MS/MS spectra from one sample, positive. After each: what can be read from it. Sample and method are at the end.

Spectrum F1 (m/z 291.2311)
# Vs >70%
79.0545 [C6H7+],81.0701 [C6H9+],93.0700 [C7H9+],119.0857 [C9H11+]
# S 30-70%
91.0543 [C7H7+],95.0493 [C6H7O+],95.0856 [C7H11+],105.0700 [C8H9+],107.0856 [C8H11+],109.0649 [C7H9O+],121.1013 [C9H13+],131.0856 [C10H11+],135.0806 [C9H11O+],135.1169 [C10H15+],145.1013 [C11H13+],147.0806 [C10H11O+],273.1848
# M 10-30%
83.0857 [C6H11+],97.1012 [C7H13+],107.0493 [C7H7O+],117.0700 [C9H9+],121.0649 [C8H9O+],123.0806 [C8H11O+],125.0962 [C8H13O+],129.0700 [C10H9+],133.1012 [C10H13+],143.0857 [C11H11+],147.1171 [C11H15+],149.0964 [C10H13O+],149.1328 [C11H17+],157.1014 [C12H13+],159.1170 [C12H15+],161.0963 [C11H13O+],163.1119 [C11H15O+],249.1477,291.2304 [C19H31O2+ (precursor)]
Result: Ion formula C19H31O2+; adduct and structure open. Estimated probability 1.00. tR 754 s.

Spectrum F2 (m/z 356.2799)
# Vs >70%
81.0702 [C6H9+]
# S 30-70%
79.0546 [C6H7+],91.0544 [C7H7+],93.0701 [C7H9+],95.0857 [C7H11+],105.0700 [C8H9+],107.0857 [C8H11+],119.0857 [C9H11+],121.1013 [C9H13+],133.1013 [C10H13+],135.1170 [C10H15+],181.1228 [C11H17O2+],275.2001
# M 10-30%
95.0493 [C6H7O+],97.0649 [C6H9O+],98.0967,109.1015 [C8H13+],131.0858 [C10H11+],145.1013 [C11H13+],147.1174 [C11H15+],149.1328 [C11H17+],159.1172 [C12H15+],163.1123,173.1327 [C13H17+],177.1283,195.1383 [C12H19O2+],227.1651
# W <10%
85.0649,97.1014 [C7H13+],117.0700 [C9H9+],123.1168 [C9H15+],149.0967,157.1019 [C12H13+],161.1328 [C12H17+],257.1901,303.2312
Result: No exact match. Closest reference: rosiptor, C=C1CCC2C(CN)C(C3(C)CCC(O)CC3CO)CCC12C ([M+H]+ 322.2741), shifted by +34.0055 (+H2O2). So [M+H]+ of C20H37NO4. The link is tentative. tR 754 s.

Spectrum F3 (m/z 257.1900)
# Vs >70%
145.1013 [C11H13+],257.1902 [C18H25O+ (precursor)]
# S 30-70%
117.0700 [C9H9+],131.0857 [C10H11+],157.1014 [C12H13+],159.1170 [C12H15+ (loss of C6H10O)],171.1171 [C13H15+ (loss of C5H10O)],239.1798 [C18H23+ (loss of H2O)]
# M 10-30%
81.0702 [C6H9+],95.0857 [C7H11+],105.0701 [C8H9+],119.0857 [C9H11+],129.0699 [C10H9+],143.0858 [C11H11+],155.0858 [C12H11+],169.1014 [C13H13+ (loss of C5H12O)],173.1328 [C13H17+ (loss of C5H8O)],183.1169 [C14H15+ (loss of C4H10O)],197.1325 [C15H17+ (loss of C3H8O)]
# W <10%
79.0546 [C6H7+],91.0544 [C7H7+],93.0700 [C7H9+],107.0858 [C8H11+],121.1015,128.0624,133.1015 [C10H13+],141.0701 [C11H9+],147.1169 [C11H15+],173.0963,175.1119 [C12H15O+ (loss of C6H10)],185.1326 [C14H17+ (loss of C4H8O)],199.1485,201.1271 [C14H17O+ (loss of C4H8)],211.1484 [C16H19+ (loss of C2H6O)],213.1642 [C16H21+ (loss of C2H4O)],229.1955
Result: Ion formula C18H25O+; adduct and structure open. Estimated probability 1.00. tR 755 s.

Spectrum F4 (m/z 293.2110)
# Vs >70%
81.0701 [C6H9+],95.0856 [C7H11+],275.2006 [C18H27O2+ (loss of H2O)],293.2117 [C18H29O3+ (precursor)]
# S 30-70%
79.0545 [C6H7+],83.0858 [C6H11+],93.0700 [C7H9+],95.0493 [C6H7O+],105.0701 [C8H9+],107.0857 [C8H11+],109.1014 [C8H13+],119.0857 [C9H11+],149.0964 [C10H13O+]
# M 10-30%
91.0543 [C7H7+],97.1013 [C7H13+],107.0493 [C7H7O+],109.0649 [C7H9O+],117.0700 [C9H9+],121.1012 [C9H13+],123.0806 [C8H11O+],123.1169 [C9H15+],125.0963 [C8H13O+],131.0858 [C10H11+],133.1013 [C10H13+],135.0806 [C9H11O+],135.1168 [C10H15+],137.0965 [C9H13O+],145.1014 [C11H13+],147.1170 [C11H15+],149.1326 [C11H17+],159.1172 [C12H15+],163.1119 [C11H15O+],223.1330 [C13H19O3+ (loss of C5H10)],229.1954 [C17H25+ (loss of CH2O2 + H2O)],247.2060 [C17H27O+ (loss of CH2O2)],257.1905 [C18H25O+ (loss of 2 H2O)]
Result: Ion formula C18H29O3+; adduct and structure open. Class: Fatty Acyls. Estimated probability 1.00. tR 755 s.

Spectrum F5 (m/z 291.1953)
# Vs >70%
291.1957 [C18H27O3+ (precursor)]
# S 30-70%
81.0702 [C6H9+]
# M 10-30%
79.0545 [C6H7+],91.0544 [C7H7+],93.0701 [C7H9+],95.0857 [C7H11+],105.0701 [C8H9+],107.0857 [C8H11+],109.0650 [C7H9O+],117.0701 [C9H9+],119.0858 [C9H11+],121.0650 [C8H9O+],121.1013 [C9H13+],131.0857 [C10H11+],135.0806 [C9H11O+],145.1014 [C11H13+],147.0806 [C10H11O+],273.1851 [C18H25O2+ (loss of H2O)]
# W <10%
83.0857,95.0493 [C6H7O+],97.1013,107.0494 [C7H7O+],109.1014 [C8H13+],123.0806 [C8H11O+],125.0965,129.0702 [C10H9+],133.1014 [C10H13+],135.1170 [C10H15+],143.0857 [C11H11+],147.1172 [C11H15+],149.0963 [C10H13O+],157.1014 [C12H13+],159.1172 [C12H15+],161.0961 [C11H13O+],249.1490,255.1745 [C18H23O+ (loss of 2 H2O)]
Result: Level 3: related to the [M+H]+ ion of 8-[3-oxo-2-[(E)-pent-2-enyl]cyclopenten-1-yl]octanoic acid, CCC=CCC1=C(CCCCCCCC(=O)O)CCC1=O, with -H2 (-2.0157 Da). So [M+H]+ of C18H26O3. Reads as two fewer hydrogens (one more ring or double bond). The formula is firmer than the structure. tR 756 s.

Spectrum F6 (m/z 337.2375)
# Vs >70%
81.0701 [C6H9+],291.1953
# S 30-70%
79.0545 [C6H7+],119.0857 [C9H11+],123.0806 [C8H11O+],273.1851
# M 10-30%
83.0494 [C5H7O+],83.0858 [C6H11+],91.0543 [C7H7+],93.0701 [C7H9+],95.0493 [C6H7O+],95.0857 [C7H11+],97.0650 [C6H9O+],97.1013 [C7H13+],105.0700 [C8H9+],107.0857 [C8H11+],109.0650 [C7H9O+],109.1013 [C8H13+],111.0442,113.0598 [C6H9O2+],117.0701 [C9H9+],121.1014 [C9H13+],125.0962 [C8H13O+],131.0857 [C10H11+],133.1014 [C10H13+],135.0807 [C9H11O+],135.1169 [C10H15+],137.0964 [C9H13O+],145.1014 [C11H13+],147.0806,147.1170 [C11H15+],149.0966 [C10H13O+],163.1119 [C11H15O+],165.0912 [C10H13O2+],319.2281 [C20H31O3+ (loss of H2O)],337.2375 [C20H33O4+ (precursor)]
Result: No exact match. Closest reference: FA 18:3;O2 ([M+H-H2O]+ 293.2111), shifted by +44.0262 (+C2H4O). That gives C20H33O4+. The link is tentative. tR 756 s.

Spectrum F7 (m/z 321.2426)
# Vs >70%
275.2006 [C18H27O2+ (loss of C2H6O)]
# S 30-70%
81.0701 [C6H9+],91.0543 [C7H7+],93.0700 [C7H9+],95.0857 [C7H11+],105.0700 [C8H9+],119.0857 [C9H11+],133.1014 [C10H13+]
# M 10-30%
79.0545 [C6H7+],95.0493 [C6H7O+],97.0650 [C6H9O+],107.0856 [C8H11+],109.0649 [C7H9O+],109.1013 [C8H13+],117.0700 [C9H9+],121.1014 [C9H13+],123.0809 [C8H11O+],131.0857 [C10H11+],135.0805 [C9H11O+],137.0963 [C9H13O+],145.1013 [C11H13+],147.1170 [C11H15+],149.0963 [C10H13O+],151.1120 [C10H15O+],159.1171 [C12H15+],163.1121 [C11H15O+],247.2063 [C17H27O+ (loss of C3H6O2)],257.1904 [C18H25O+ (loss of C2H8O2)],321.2429 [C20H33O3+ (precursor)]
# W <10%
83.0492 [C5H7O+],83.0858 [C6H11+],123.1168 [C9H15+],135.1168 [C10H15+],173.1331 [C13H17+],229.1959 [C17H25+ (loss of C3H8O3)],303.2314 [C20H31O2+ (loss of H2O)]
Result: Ion formula C20H33O3+; adduct and structure open. Estimated probability 1.00. tR 756 s.

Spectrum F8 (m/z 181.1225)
# Vs >70%
79.0545 [C6H7+],93.0701 [C7H9+ (loss of C4H8O2)],135.1170 [C10H15+ (loss of CH2O2)],163.1120 [C11H15O+ (loss of H2O)]
# S 30-70%
81.0338 [C5H5O+],81.0701 [C6H9+],83.0494 [C5H7O+ (loss of C6H10O)],91.0544 [C7H7+ (loss of C4H10O2)],97.0650 [C6H9O+ (loss of C5H8O)],107.0857 [C8H11+ (loss of C3H6O2)],121.1014 [C9H13+ (loss of C2H4O2)],125.0599 [C7H9O2+ (loss of C4H8)],145.1014 [C11H13+ (loss of 2 H2O)],181.1227 [C11H17O2+ (precursor)]
# M 10-30%
71.0131 [C3H3O2+],95.0493 [C6H7O+ (loss of C5H10O)],95.0857 [C7H11+ (loss of C4H6O2)],105.0701 [C8H9+ (loss of C3H8O2)],107.0493 [C7H7O+ (loss of C4H10O)],109.1014 [C8H13+ (loss of C3H4O2)],117.0700 [C9H9+ (loss of C2H8O2)],119.0858 [C9H11+ (loss of C2H6O2)],121.0650 [C8H9O+ (loss of C3H8O)],137.0963 [C9H13O+ (loss of C2H4O)]
# W <10%
71.0497 [C4H7O+],83.0858 [C6H11+ (loss of C5H6O2)],85.0652 [C5H9O+ (loss of C6H8O)],97.1013 [C7H13+ (loss of C4H4O2)],99.0807 [C6H11O+ (loss of C5H6O)],109.0651 [C7H9O+ (loss of C4H8O)],111.0805 [C7H11O+ (loss of C4H6O)],116.9723,123.0806 [C8H11O+ (loss of C3H6O)],130.0779,133.1009 [C10H13+ (loss of CH4O2)],135.0807 [C9H11O+ (loss of C2H6O)]
Result: Ion formula C11H17O2+; adduct and structure open. Possibly formed in the source. Estimated probability 1.00. tR 756 s.

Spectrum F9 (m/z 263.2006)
# Vs >70%
93.0700 [C7H9+],121.1013 [C9H13+]
# S 30-70%
79.0545 [C6H7+],81.0701 [C6H9+],91.0544 [C7H7+],97.0649 [C6H9O+],107.0857 [C8H11+],119.0857 [C9H11+],133.1013 [C10H13+],263.2008 [C17H27O2+ (precursor)]
# M 10-30%
95.0493 [C6H7O+],95.0857 [C7H11+],105.0701 [C8H9+],109.1014 [C8H13+],131.0857 [C10H11+],135.1170 [C10H15+],147.1171 [C11H15+],157.1012,175.1485 [C13H19+ (loss of C4H8O2)],199.1483 [C15H19+ (loss of C2H8O2)],217.1592 [C15H21O+ (loss of C2H6O)]
# W <10%
83.0494 [C5H7O+],83.0858 [C6H11+],109.0650 [C7H9O+],117.0699 [C9H9+],123.1173 [C9H15+],129.0701 [C10H9+],135.0807 [C9H11O+],137.0964 [C9H13O+],143.0856 [C11H11+],145.1014 [C11H13+],149.1328 [C11H17+],151.1120 [C10H15O+],161.1324 [C12H17+],171.1166,189.1637 [C14H21+ (loss of C3H6O2)]
Result: Ion formula C17H27O2+; adduct and structure open. Estimated probability 1.00. tR 756 s.

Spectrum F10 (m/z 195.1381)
# Vs >70%
81.0701 [C6H9+],93.0700 [C7H9+]
# S 30-70%
79.0545 [C6H7+],91.0544 [C7H7+],95.0856 [C7H11+],107.0857 [C8H11+ (loss of C4H8O2)],135.1170 [C10H15+ (loss of C2H4O2)]
# M 10-30%
81.0338 [C5H5O+],83.0494 [C5H7O+],83.0858 [C6H11+],95.0493 [C6H7O+],97.0650 [C6H9O+ (loss of C6H10O)],105.0700 [C8H9+ (loss of C4H10O2)],117.0700 [C9H9+ (loss of C3H10O2)],121.0649 [C8H9O+ (loss of C4H10O)],121.1013 [C9H13+ (loss of C3H6O2)],131.0857 [C10H11+ (loss of C2H8O2)],133.1013 [C10H13+ (loss of C2H6O2)],149.1327 [C11H17+ (loss of CH2O2)],159.1171 [C12H15+ (loss of 2 H2O)],177.1278 [C12H17O+ (loss of H2O)],195.1381 [C12H19O2+ (precursor)]
# W <10%
71.0496 [C4H7O+],85.0286,85.0649 [C5H9O+],99.0804,107.0493,109.0650 [C7H9O+ (loss of C5H10O)],109.1014 [C8H13+ (loss of C4H6O2)],111.0805 [C7H11O+ (loss of C5H8O)],119.0856 [C9H11+ (loss of C3H8O2)],123.1169,135.0808 [C9H11O+ (loss of C3H8O)],149.0963,151.1123,177.0546
Result: Ion formula C12H19O2+; adduct and structure open. Possibly formed in the source. Estimated probability 1.00. tR 757 s.

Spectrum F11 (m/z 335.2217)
# Vs >70%
289.1800 [C18H25O3+ (loss of C2H6O)]
# S 30-70%
79.0545 [C6H7+],81.0702 [C6H9+],91.0544 [C7H7+],93.0701 [C7H9+],95.0857 [C7H11+],105.0701 [C8H9+],109.0650 [C7H9O+],119.0858 [C9H11+],121.1013 [C9H13+],133.1015 [C10H13+],335.2216 [C20H31O4+ (precursor)]
# M 10-30%
83.0494 [C5H7O+],83.0858 [C6H11+],95.0492 [C6H7O+],97.0650 [C6H9O+],107.0493 [C7H7O+],107.0856 [C8H11+],109.1014 [C8H13+],111.0808 [C7H11O+],117.0700 [C9H9+],121.0649 [C8H9O+],123.0807 [C8H11O+],131.0857 [C10H11+],135.0806 [C9H11O+],145.1014 [C11H13+],147.1171 [C11H15+],149.0962 [C10H13O+],151.0758 [C9H11O2+],159.0810 [C11H11O+],159.1170 [C12H15+],161.0967 [C11H13O+],163.0756 [C10H11O2+],193.1224 [C12H17O2+],243.1745 [C17H23O+ (loss of C3H8O3)],271.1696 [C18H23O2+ (loss of C2H8O2)]
Result: Ion formula C20H31O4+; adduct and structure open. Estimated probability 0.99. tR 757 s.

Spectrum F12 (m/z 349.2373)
# Vs >70%
159.0808 [C11H11O+],349.2369 [C21H33O4+ (precursor)]
# S 30-70%
79.0545 [C6H7+],81.0701 [C6H9+],91.0544 [C7H7+],93.0701 [C7H9+],105.0701 [C8H9+],107.0856 [C8H11+],119.0858 [C9H11+],179.1433 [C12H19O+],271.1692 [C18H23O2+ (loss of C3H10O2)],317.2116 [C20H29O3+ (loss of CH4O)]
# M 10-30%
83.0857 [C6H11+],95.0857 [C7H11+],97.1014 [C7H13+],109.0650 [C7H9O+],109.1014 [C8H13+],117.0699 [C9H9+],121.1010 [C9H13+],123.0804 [C8H11O+],125.0961 [C8H13O+],131.0857 [C10H11+],133.1014 [C10H13+],135.0807 [C9H11O+],137.0962 [C9H13O+],145.1014 [C11H13+],147.1170 [C11H15+],149.0963 [C10H13O+],157.1017 [C12H13+],159.1170 [C12H15+],161.0963 [C11H13O+],175.1123 [C12H15O+],187.1120 [C13H15O+],253.1587 [C18H21O+ (loss of C3H12O3)],275.2006 [C18H27O2+ (loss of C3H6O2)],289.1799 [C18H25O3+ (loss of C3H8O)]
Result: Ion formula C21H33O4+; adduct and structure open. Estimated probability 1.00. tR 757 s.

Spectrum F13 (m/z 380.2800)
# Vs >70%
98.0966 [C6H12N+],380.2818 [C22H38NO4+ (precursor)]
# S 30-70%
81.0701 [C6H9+],140.1073 [C8H14NO+],177.1277 [C12H17O+],275.2003 [C18H27O2+]
# M 10-30%
79.0545 [C6H7+],91.0544 [C7H7+],93.0700 [C7H9+],95.0856 [C7H11+],105.0701 [C8H9+],107.0856 [C8H11+],109.1014 [C8H13+],119.0857 [C9H11+],121.1013 [C9H13+],131.0857 [C10H11+],133.1014 [C10H13+],145.1015 [C11H13+],154.1230 [C9H16NO+],159.1172 [C12H15+],163.1120 [C11H15O+],292.2270 [C18H30NO2+ (loss of C4H8O2)],316.2268 [C20H30NO2+ (loss of C2H8O2)],320.2582 [C20H34NO2+ (loss of C2H4O2)],334.2382 [C20H32NO3+ (loss of C2H6O)],362.2699 [C22H36NO3+ (loss of H2O)]
# W <10%
95.0493 [C6H7O+],97.0650 [C6H9O+],109.0649 [C7H9O+],135.1164 [C10H15+],147.1169 [C11H15+],194.1544 [C12H20NO+],226.1806 [C13H24NO2+],240.1958 [C14H26NO2+],274.2153,303.2329 [C20H31O2+ (loss of C2H7NO2)]
Result: Ion formula C22H38NO4+; adduct and structure open. Estimated probability 0.99. tR 758 s.

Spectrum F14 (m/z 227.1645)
# Vs >70%
135.1170 [C10H15+ (loss of C3H8O3)]
# S 30-70%
79.0545 [C6H7+],93.0701 [C7H9+],107.0857 [C8H11+]
# M 10-30%
81.0701 [C6H9+],83.0494 [C5H7O+],85.0651 [C5H9O+],91.0544 [C7H7+],97.0650 [C6H9O+],119.0857 [C9H11+],121.1014 [C9H13+],145.1015 [C11H13+ (loss of C2H10O3)],163.1122 [C11H15O+ (loss of C2H8O2)],181.1226 [C11H17O2+ (loss of C2H6O)]
# W <10%
71.0132 [C3H3O2+],71.0497 [C4H7O+],81.0338 [C5H5O+],83.0857,95.0492 [C6H7O+],95.0857 [C7H11+],97.1013 [C7H13+],105.0702 [C8H9+],109.1013 [C8H13+],111.0807,117.0700 [C9H9+],123.0807,125.0962,133.1013 [C10H13+ (loss of C3H10O3)],137.0965,143.0857,153.1276,157.1015,159.1171,171.1166,181.0696,185.1322
Result: Ion formula C13H23O3+; adduct and structure open. Estimated probability 1.00. tR 758 s.

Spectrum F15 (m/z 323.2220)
# Vs >70%
81.0702 [C6H9+],93.0701 [C7H9+],133.1014 [C10H13+]
# S 30-70%
79.0545 [C6H7+],91.0544 [C7H7+],95.0857 [C7H11+],105.0701 [C8H9+],107.0857 [C8H11+],109.1014 [C8H13+],121.1013 [C9H13+],151.1120 [C10H15O+],273.1848 [C18H25O2+ (loss of CH6O2)],277.2163 [C18H29O2+ (loss of CH2O2)],291.1953 [C18H27O3+ (loss of CH4O)]
# M 10-30%
82.0735,83.0494 [C5H7O+],83.0858 [C6H11+],85.1014 [C6H13+],95.0492 [C6H7O+],96.0891,97.1013 [C7H13+],109.0649 [C7H9O+],111.0804 [C7H11O+],113.0963 [C7H13O+],119.0858 [C9H11+],121.0652 [C8H9O+],123.0807 [C8H11O+],123.1171 [C9H15+],131.0857 [C10H11+],135.1170 [C10H15+],145.1015 [C11H13+],147.1171 [C11H15+],149.0965 [C10H13O+],165.1277 [C11H17O+],262.2242,323.2240 [C19H31O4+ (precursor)]
Result: Ion formula C19H31O4+; adduct and structure open. Estimated probability 1.00. tR 759 s.

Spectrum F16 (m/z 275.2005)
# Vs >70%
275.2006 [C18H27O2+ (precursor)]
# S 30-70%
105.0701 [C8H9+],119.0857 [C9H11+],133.1014 [C10H13+]
# M 10-30%
79.0545 [C6H7+],81.0701 [C6H9+],91.0544 [C7H7+],93.0700 [C7H9+],95.0856 [C7H11+],107.0857 [C8H11+],121.1013 [C9H13+],131.0856 [C10H11+],135.0807 [C9H11O+],145.1014 [C11H13+],147.1171 [C11H15+],149.0962 [C10H13O+],159.1172 [C12H15+],191.1435 [C13H19O+ (loss of C5H8O)],257.1902 [C18H25O+ (loss of H2O)]
# W <10%
83.0858 [C6H11+],97.0649 [C6H9O+],107.0493 [C7H7O+],109.0652 [C7H9O+],109.1014 [C8H13+],111.0807 [C7H11O+],117.0701 [C9H9+],123.0807 [C8H11O+],135.1169 [C10H15+],137.0967 [C9H13O+],157.1015 [C12H13+],161.1327 [C12H17+],163.1121 [C11H15O+],171.1172 [C13H15+],173.1329 [C13H17+],239.1798 [C18H23+ (loss of 2 H2O)],247.2054 [C17H27O+ (loss of CO)]
Result: Ion formula C18H27O2+; adduct and structure open. Class: Fatty Acyls. Possibly formed in the source. Estimated probability 1.00. tR 759 s.

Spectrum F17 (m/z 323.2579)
# Vs >70%
81.0701 [C6H9+],133.1013 [C10H13+],151.1120 [C10H15O+]
# S 30-70%
79.0545 [C6H7+],91.0543 [C7H7+],93.0700 [C7H9+],95.0857 [C7H11+],105.0700 [C8H9+],107.0856 [C8H11+],109.1013 [C8H13+],273.1848,291.1953
# M 10-30%
83.0494 [C5H7O+],83.0858 [C6H11+],95.0493 [C6H7O+],107.0493 [C7H7O+],109.0650 [C7H9O+],119.0857 [C9H11+],121.0649 [C8H9O+],121.1013 [C9H13+],123.1171 [C9H15+],131.0857 [C10H11+],133.0651 [C9H9O+],135.0806 [C9H11O+],135.1170 [C10H15+],145.1012 [C11H13+],147.0807 [C10H11O+],147.1170 [C11H15+],149.0964 [C10H13O+],161.0963 [C11H13O+],177.0914 [C11H13O2+],183.1381 [C11H19O2+],245.1904 [C17H25O+ (loss of C3H10O2)],263.2007 [C17H27O2+ (loss of C3H8O)],277.2160 [C18H29O2+ (loss of C2H6O)],305.2107
Result: Ion C20H35O3+, likely [M+H]+ of C20H34O3; structure open. Estimated probability 0.87. tR 760 s.

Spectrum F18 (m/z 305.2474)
# Vs >70%
79.0545 [C6H7+],81.0701 [C6H9+],93.0700 [C7H9+],131.0857 [C10H11+],133.0649 [C9H9O+],149.0964 [C10H13O+],177.0913 [C11H13O2+]
# S 30-70%
91.0544 [C7H7+],95.0493 [C6H7O+],95.0857 [C7H11+],105.0700 [C8H9+],107.0493 [C7H7O+],107.0856 [C8H11+],117.0700 [C9H9+],119.0857 [C9H11+],121.1013 [C9H13+],135.0806 [C9H11O+],159.0806 [C11H11O+],273.1849
# M 10-30%
81.0337 [C5H5O+],83.0494 [C5H7O+],109.1014 [C8H13+],121.0650 [C8H9O+],129.0700 [C10H9+],131.0494 [C9H7O+],133.1013 [C10H13+],135.1168 [C10H15+],145.1015 [C11H13+],147.0806 [C10H11O+],147.1171 [C11H15+],159.1168 [C12H15+],161.0964 [C11H13O+],163.1119 [C11H15O+],171.1168,175.1124 [C12H15O+],305.2470 [C20H33O2+ (precursor)]
Result: Ion formula C20H33O2+; adduct and structure open. Estimated probability 1.00. tR 761 s.

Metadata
Species named by the depositors: Solanum lycopersicum
Mass spectrometer: Q Exactive
Preparation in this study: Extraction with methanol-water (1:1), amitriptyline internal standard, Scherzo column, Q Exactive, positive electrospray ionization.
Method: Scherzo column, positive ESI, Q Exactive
Material: soil
Extract: methanol-water (1:1)
Data set: Tomato Endophyte Positive Mode
Repository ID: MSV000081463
